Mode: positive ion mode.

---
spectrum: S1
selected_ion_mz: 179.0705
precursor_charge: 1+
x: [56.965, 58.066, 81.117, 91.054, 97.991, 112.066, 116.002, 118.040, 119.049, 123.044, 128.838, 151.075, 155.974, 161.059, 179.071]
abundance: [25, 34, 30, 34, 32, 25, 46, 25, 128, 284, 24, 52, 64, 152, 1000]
annotation: [null, null, null, "C7H7+ loss of C3H4O3", null, null, null, null, "C8H7O+ loss of C2H4O2", "C7H7O2+ loss of C3H4O", null, "C9H11O2+ loss of CO", null, "C10H9O2+ loss of H2O", "C10H11O3+ precursor"]
Assignment: Ion C10H11O3+, likely [M+H]+ of C10H10O3; structure open. Estimated probability 0.90. Observed at 133 s.
Chance of each structure for C10H10O3 [M+H]+: 5,6-dihydroxy-2-methyl-2,3-dihydroinden-1-one, CC1Cc2cc(O)c(O)cc2C1=O, p=0.17; 3-(3,4-dihydroxyphenyl)-2-methylprop-2-enal, CC(C=O)=Cc1ccc(O)c(O)c1, p=0.04; 6,7-dihydroxy-3,4-dihydro-2H-naphthalen-1-one, O=C1CCCc2cc(O)c(O)cc21, p=0.03; something else, p=0.76

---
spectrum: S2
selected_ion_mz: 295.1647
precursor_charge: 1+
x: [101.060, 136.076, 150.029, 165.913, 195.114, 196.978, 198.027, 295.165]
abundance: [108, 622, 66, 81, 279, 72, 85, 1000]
annotation: ["C5H9O2+", "C8H10NO+", null, null, "C10H15N2O2+", null, null, "C15H23N2O4+ precursor"]
Assignment: The ion is C15H23N2O4+. Estimated probability 0.99. Observed at 116 s.

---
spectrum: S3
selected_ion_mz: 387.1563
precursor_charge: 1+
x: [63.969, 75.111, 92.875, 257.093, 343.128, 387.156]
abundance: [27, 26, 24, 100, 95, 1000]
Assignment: No annotation. Observed at 146 s.

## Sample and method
Organism: Rattus norvegicus
Instrument: Q Exactive
Method: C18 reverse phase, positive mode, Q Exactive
Extract: 50% MeOH
Material: cecum
Setting: site MI
Dataset: CMI - SEED - Cecum Metabolomics
Tags: rat, cecum, SEED, CMI
